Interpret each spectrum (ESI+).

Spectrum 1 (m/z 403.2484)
79.0545 (8, C6H7+), 91.0543 (9, C7H7+), 93.0700 (8, C7H9+), 95.0856 (57, C7H11+), 105.0700 (20, C8H9+), 107.0856 (15, C8H11+), 109.1013 (12, C8H13+), 119.0857 (17, C9H11+), 123.0805 (8, C8H11O+), 125.0599 (8, C7H9O2+), 131.0857 (12, C10H11+), 133.1013 (100, C10H13+), 137.0962 (22, C9H13O+), 149.0963 (15, C10H13O+), 151.0755 (15, C9H11O2+), 161.1327 (48, C12H17+), 169.0862 (29, C9H13O3+), 177.0912 (15, C11H13O2+), 195.1017 (17, C11H15O3+), 213.1116 (10, C11H17O4+), 385.2379 (12, C24H33O4+ loss of H2O), 403.2474 (11, C24H35O5+ precursor)
What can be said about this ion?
The ion is C24H35O5+. RT = 10.4 min

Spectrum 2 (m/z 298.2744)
81.0701 (83, C6H9+), 83.0858 (47, C6H11+), 85.1014 (22, C6H13+), 93.0701 (17, C7H9+), 95.0856 (100, C7H11+), 97.1013 (52, C7H13+), 109.1013 (57, C8H13+), 111.1170 (21, C8H15+), 121.1013 (24, C9H13+), 123.1170 (32, C9H15+), 133.1013 (23, C10H13+), 135.1169 (18, C10H15+), 137.1327 (20, C10H17+), 147.1169 (20, C11H15+), 149.1328 (18, C11H17+), 155.1432 (45, C10H19O+), 161.1327 (19, C12H17+), 245.2267 (67, C18H29+ loss of 2 H2O + NH3), 263.2373 (85, C18H31O+ loss of H2O + NH3), 280.2635 (46, C18H34NO+ loss of H2O), 281.2479 (26, C18H33O2+ loss of NH3), 298.2747 (43, C18H36NO2+ precursor)
What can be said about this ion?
The ion is C18H36NO2+. Class: Fatty Acyls. RT = 10.4 min

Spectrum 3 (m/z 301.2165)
107.0856 (42, C8H11+), 109.1013 (36, C8H13+), 119.0856 (6, C9H11+), 133.1013 (16, C10H13+), 135.1169 (7, C10H15+), 143.0856 (5, C11H11+), 149.0963 (6, C10H13O+), 151.1119 (41, C10H15O+), 157.1013 (10, C12H13+), 171.1170 (13, C13H15+), 173.1327 (6, C13H17+), 185.1326 (10, C14H17+), 197.1326 (6, C15H17+), 199.1482 (13, C15H19+), 215.1796 (9, C16H23+ loss of C4H6O2), 240.1874 (9), 241.1601 (9), 241.1953 (100, C18H25+ loss of C2H4O2), 259.2059 (38, C18H27O+ loss of C2H2O), 265.1953 (7, C20H25+ loss of 2 H2O), 283.2059 (87, C20H27O+ loss of H2O), 301.2158 (16, C20H29O2+ precursor)
Which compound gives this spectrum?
The ion is C20H29O2+. RT = 10.4 min

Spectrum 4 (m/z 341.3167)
142.1591 (40, C9H20N+), 170.1541 (42, C10H20NO+), 172.1696 (49, C10H22NO+), 184.1697 (5, C11H22NO+), 212.1646 (93, C12H22NO2+), 313.3215 (100, C19H41N2O+ loss of CO), 341.3165 (12, C20H41N2O2+ precursor)
What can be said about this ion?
C20H41N2O2+; most likely C20H40N2O2 as [M+H]+. No structure assigned. RT = 10.4 min

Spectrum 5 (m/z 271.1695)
123.0806 (3), 133.1013 (100, C10H13+), 151.0756 (32, C9H11O2+), 271.1697 (19, C18H23O2+ precursor)
Identity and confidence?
The ion is C18H23O2+. RT = 10.4 min

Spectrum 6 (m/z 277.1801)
95.0857 (15, C7H11+), 107.0854 (8, C8H11+), 113.0962 (12, C7H13O+), 119.0858 (12, C9H11+), 121.1012 (9, C9H13+), 133.1015 (10, C10H13+), 135.0809 (7, C9H11O+), 137.0600 (15, C8H9O2+), 147.0805 (7, C10H11O+), 147.1169 (8, C11H15+), 149.0963 (12, C10H13O+), 159.1169 (7, C12H15+), 161.0963 (34, C11H13O+), 163.1122 (9, C11H15O+), 185.1327 (8, C14H17+ loss of C3H8O3), 199.1489 (7, C15H19+ loss of C2H6O3), 203.1434 (65, C14H19O+ loss of C3H6O2), 217.1591 (32, C15H21O+ loss of C2H4O2), 221.1172 (30, C13H17O3+ loss of C4H8), 245.1538 (21, C16H21O2+ loss of CH4O), 259.2056 (7), 277.1803 (100, C17H25O3+ precursor)
What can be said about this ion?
The ion is C17H25O3+. RT = 10.5 min

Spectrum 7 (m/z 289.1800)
95.0856 (3, C7H11+), 109.1013 (4, C8H13+), 121.1013 (3, C9H13+), 125.0599 (3, C7H9O2+), 133.1012 (3, C10H13+), 135.0803 (3, C9H11O+), 137.0968 (3, C9H13O+), 145.1013 (4, C11H13+), 149.0965 (3, C10H13O+), 159.1173 (4, C12H15+), 161.1327 (13, C12H17+), 163.1118 (3, C11H15O+), 171.1172 (3, C13H15+), 173.1328 (4, C13H17+), 187.1484 (3, C14H19+), 191.1434 (5, C13H19O+ loss of C5H6O2), 201.1640 (4, C15H21+ loss of C3H4O3), 219.1019 (8, C13H15O3+ loss of C5H10), 229.1591 (17, C16H21O+ loss of C2H4O2), 247.1697 (13, C16H23O2+ loss of C2H2O), 271.1703 (5, C18H23O2+ loss of H2O), 289.1805 (100, C18H25O3+ precursor)
Identity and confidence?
The ion is C18H25O3+. RT = 10.5 min

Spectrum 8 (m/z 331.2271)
95.0856 (23, C7H11+), 107.0857 (38, C8H11+), 109.0649 (24, C7H9O+), 119.0856 (20, C9H11+), 121.1013 (24, C9H13+), 133.1012 (24, C10H13+), 169.1011 (23, C13H13+), 171.1171 (24, C13H15+), 183.1168 (24, C14H15+), 185.1329 (26, C14H17+), 197.1327 (20, C15H17+), 211.1481 (28, C16H19+), 229.1232 (22, C15H17O2+), 253.1953 (49, C19H25+ loss of C2H6O3), 255.2109 (27, C19H27+ loss of C2H4O3), 271.1699 (23, C18H23O2+ loss of C3H8O), 271.2059 (28, C19H27O+ loss of C2H4O2), 281.1893 (19), 299.1643 (23), 299.2007 (99, C20H27O2+ loss of CH4O), 313.2163 (18, C21H29O2+ loss of H2O), 331.2268 (100, C21H31O3+ precursor)
What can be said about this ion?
The ion is C21H31O3+. RT = 10.5 min

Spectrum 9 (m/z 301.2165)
107.0857 (47, C8H11+), 109.1014 (43, C8H13+), 119.0858 (19, C9H11+), 121.1014 (17, C9H13+), 133.1013 (23, C10H13+), 151.1119 (58, C10H15O+), 157.1015 (27, C12H13+), 171.1171 (38, C13H15+), 173.1326 (20, C13H17+), 185.1328 (24, C14H17+), 199.1484 (44, C15H19+), 208.1255 (19), 215.1436 (20, C15H19O+ loss of C5H10O), 223.1483 (36, C17H19+ loss of C3H10O2), 227.1434 (23, C16H19O+ loss of C4H10O), 241.1588 (31, C17H21O+ loss of C3H8O), 241.1954 (100, C18H25+ loss of C2H4O2), 251.1438 (19), 259.2060 (41, C18H27O+ loss of C2H2O), 269.1540 (59), 283.2061 (61, C20H27O+ loss of H2O), 301.2167 (74, C20H29O2+ precursor)
Annotation?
The ion is C20H29O2+. RT = 10.5 min

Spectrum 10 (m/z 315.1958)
81.0702 (21, C6H9+), 95.0856 (28, C7H11+), 105.0702 (15, C8H9+), 107.0857 (28, C8H11+), 109.1014 (19, C8H13+), 113.0962 (15, C7H13O+), 119.0858 (21, C9H11+), 121.1015 (20, C9H13+), 133.1014 (18, C10H13+), 145.1013 (20, C11H13+), 155.1069 (27, C9H15O2+), 159.1170 (18, C12H15+), 171.1172 (18, C13H15+), 173.1330 (15, C13H17+), 185.1324 (19, C14H17+), 241.1588 (18, C17H21O+ loss of C3H6O2), 255.1746 (38, C18H23O+ loss of C2H4O2), 265.1953 (19), 283.1700 (40, C19H23O2+ loss of CH4O), 283.2058 (35), 297.1848 (21, C20H25O2+ loss of H2O), 315.1956 (100, C20H27O3+ precursor)
What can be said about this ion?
The ion is C20H27O3+. RT = 10.5 min.
Structure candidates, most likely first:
4-Oxoretinoic acid, CC(C=CC1=C(C)C(=O)CCC1(C)C)=CC=CC(C)=CC(=O)O as [M+H]+, p=25%
COC(=O)C=C1C=C2CCC3C(C)(C(=O)O)CCCC3(C)C2CC1 as [M+H-H2O]+, p=4%
none of these, p=71%

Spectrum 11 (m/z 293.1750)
81.0701 (16, C6H9+), 95.0493 (18, C6H7O+), 95.0856 (20, C7H11+), 101.0599 (94, C5H9O2+), 105.0699 (12, C8H9+), 107.0856 (15, C8H11+), 109.1016 (21, C8H13+), 119.0859 (13, C9H11+), 121.1014 (12, C9H13+), 129.0548 (91, C6H9O3+), 133.1011 (17, C10H13+), 135.1167 (11, C10H15+), 145.1015 (13, C11H13+), 151.1121 (37, C10H15O+), 159.1172 (15, C12H15+), 191.1065 (17, C12H15O2+), 219.1382 (13, C14H19O2+ loss of C3H6O2), 233.1539 (73, C15H21O2+ loss of C2H4O2), 233.1902 (15), 261.1490 (100, C16H21O3+ loss of CH4O), 261.1851 (13), 275.2007 (14)
Annotation?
C17H25O4+; most likely C17H24O4 as [M+H]+. No structure assigned. RT = 10.5 min.
Structure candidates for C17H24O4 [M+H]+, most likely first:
COC(=O)CCCC(=O)c1cc(C(C)C)c(OC)cc1C, p=11%
methyl 5-(4-ethoxy-2,3,6-trimethylphenyl)-5-oxopentanoate, CCOc1cc(C)c(C(=O)CCCC(=O)OC)c(C)c1C, p=6%
none of these, p=83%

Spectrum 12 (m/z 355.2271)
81.0701 (9, C6H9+), 83.0493 (4, C5H7O+), 107.0856 (6, C8H11+), 109.1014 (6, C8H13+), 115.0754 (7, C6H11O2+), 133.1015 (5, C10H13+), 151.1120 (5, C10H15O+), 175.0157 (15), 183.1171 (99, C14H15+), 197.1326 (22, C15H17+), 207.1169 (12, C16H15+), 221.1329 (6, C17H17+), 223.1485 (4, C17H19+), 225.1277 (52, C16H17O+), 229.0630 (12), 239.1433 (42, C17H19O+), 263.1798 (6, C20H23+ loss of C3H8O3), 277.1951 (8, C21H25+ loss of C2H6O3), 281.1903 (100, C20H25O+ loss of C3H6O2), 305.1881 (5), 323.2009 (24, C22H27O2+ loss of CH4O), 355.2269 (11, C23H31O3+ precursor)
Annotation?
The ion is C23H31O3+. RT = 10.6 min

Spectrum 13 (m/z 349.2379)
81.0701 (31, C6H9+), 95.0857 (40, C7H11+), 107.0856 (80, C8H11+), 109.1013 (26, C8H13+), 119.0858 (34, C9H11+), 121.1013 (64, C9H13+), 125.0596 (25, C7H9O2+), 133.1012 (46, C10H13+), 139.1117 (26, C9H15O+), 149.0236 (85, C8H5O3+), 149.0963 (100, C10H13O+), 159.1169 (32, C12H15+), 161.1330 (30, C12H17+), 181.1225 (33, C11H17O2+), 199.1335 (30, C11H19O3+), 239.1797 (60, C18H23+), 257.1909 (68, C18H25O+ loss of C3H8O3), 281.1899 (29, C20H25O+ loss of CH8O3), 299.2017 (43, C20H27O2+ loss of CH6O2), 317.2119 (32, C20H29O3+ loss of CH4O), 331.2286 (54), 349.2378 (42, C21H33O4+ precursor)
Identity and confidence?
The ion is C21H33O4+. RT = 10.6 min

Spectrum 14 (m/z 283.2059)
95.0855 (2, C7H11+), 107.0856 (4, C8H11+), 121.1012 (2, C9H13+), 135.1169 (2, C10H15+), 143.0850 (2, C11H11+), 157.1015 (3, C12H13+), 171.1164 (2, C13H15+), 181.1015 (7, C14H13+), 185.0961 (2, C13H13O+ loss of C7H14), 185.1325 (10, C14H17+ loss of C6H10O), 197.1324 (3, C15H17+ loss of C5H10O), 199.1482 (2, C15H19+ loss of C5H8O), 211.1492 (2, C16H19+ loss of C4H8O), 214.1719 (4, C16H22+•), 223.1487 (11, C17H19+ loss of C3H8O), 227.1427 (4, C16H19O+ loss of C4H8), 240.1517 (2, C17H20O+•), 241.1582 (3, C17H21O+ loss of C3H6), 241.1955 (2, C18H25+ loss of C2H2O), 255.2112 (4, C19H27+ loss of CO), 265.1955 (10, C20H25+ loss of H2O), 283.2059 (100, C20H27O+ precursor)
Annotation?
The ion is C20H27O+. RT = 11.0 min

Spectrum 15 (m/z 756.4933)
81.0701 (9, C6H9+), 83.0857 (4), 85.1013 (4, C6H13+), 95.0857 (14, C7H11+), 97.1012 (5, C7H13+), 109.1014 (6, C8H13+), 123.1170 (4), 211.2060 (13, C14H27O+), 229.2165 (5, C14H29O2+), 285.2429 (100, C17H33O3+), 316.3263 (3), 437.2213 (5, C20H37O8S+), 495.4416 (38, C31H59O4+), 511.2613 (11)
What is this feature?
Lipid: SQDG 14:0_14:0 (C37H70O12S, [M+NH4]+). RT = 12.6 min

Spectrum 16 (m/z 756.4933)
81.0702 (9, C6H9+), 83.0858 (5, C6H11+), 85.1015 (6, C6H13+), 95.0858 (19, C7H11+), 97.1013 (7, C7H13+), 109.1013 (8, C8H13+), 111.1173 (4, C8H15+), 123.1168 (6, C9H15+), 125.0961 (4), 137.1326 (3), 211.2061 (10, C14H27O+), 227.1281 (9, C12H19O4+), 229.2164 (5, C14H29O2+), 285.2428 (100, C17H33O3+), 483.3672 (7), 495.4419 (32, C31H59O4+), 511.2565 (11, C23H43O10S+)
Best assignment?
Lipid: SQDG 14:0_14:0 (C37H70O12S, [M+NH4]+). RT = 12.8 min

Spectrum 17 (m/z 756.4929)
81.0701 (9, C6H9+), 85.1014 (6, C6H13+), 95.0855 (11, C7H11+), 97.1014 (7, C7H13+), 109.1012 (7, C8H13+), 123.1170 (5, C9H15+), 191.0012 (3), 211.2059 (10, C14H27O+), 229.2168 (3), 285.2427 (100, C17H33O3+), 437.2206 (4), 483.3672 (5), 495.4414 (39, C31H59O4+), 511.2581 (11, C23H43O10S+)
Annotation?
sulfoquinovosyldiacylglycerol; SQDG 14:0_14:0; C37H70O12S; [M+NH4]+. RT = 12.9 min

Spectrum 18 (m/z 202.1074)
84.0811 (3, C5H10N+), 130.0865 (81, C6H12NO2+ loss of C3H4O2), 144.1021 (12, C7H14NO2+ loss of C2H2O2), 156.1018 (4, C8H14NO2+ loss of CH2O2), 202.1076 (100, C9H16NO4+ precursor)
What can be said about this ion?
The ion is C9H16NO4+. Class: Carboxylic acids and derivatives. RT = 13.0 min

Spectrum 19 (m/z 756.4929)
81.0701 (7, C6H9+), 85.1013 (6, C6H13+), 95.0856 (14, C7H11+), 97.1013 (4, C7H13+), 109.1013 (8, C8H13+), 111.1170 (4), 123.1169 (5, C9H15+), 191.0008 (3), 211.2059 (11, C14H27O+), 229.2165 (5, C14H29O2+), 285.2427 (100, C17H33O3+), 437.2211 (3), 495.4414 (36, C31H59O4+), 511.2578 (10, C23H43O10S+)
What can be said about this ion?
Head-group and chain ions give sulfoquinovosyldiacylglycerol: SQDG 14:0_14:0, C37H70O12S, [M+NH4]+. The spectrum gives chain length, not branching or attachment site. RT = 13.1 min

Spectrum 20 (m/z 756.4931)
81.0700 (7, C6H9+), 85.1013 (6, C6H13+), 95.0856 (14, C7H11+), 97.1011 (4), 109.1013 (7, C8H13+), 111.1169 (4, C8H15+), 123.1169 (5, C9H15+), 137.1328 (3), 191.0011 (5, C6H7O5S+), 211.2061 (11, C14H27O+), 229.2166 (3), 285.2427 (100, C17H33O3+), 437.2189 (3), 495.4415 (37, C31H59O4+), 511.2592 (9, C23H43O10S+)
What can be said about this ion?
SQDG 14:0_14:0, C37H70O12S, [M+NH4]+; sulfoquinovosyldiacylglycerol by its class-specific fragments. RT = 13.2 min

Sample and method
Source given for the study: Ocean Environmental Samples
Mass spectrometer: Q Exactive
Method: Q Exactive
Setting: ocean, CCE P2107 cruise
Title: 220420 CCEP2107JA EnvMetabOrbi
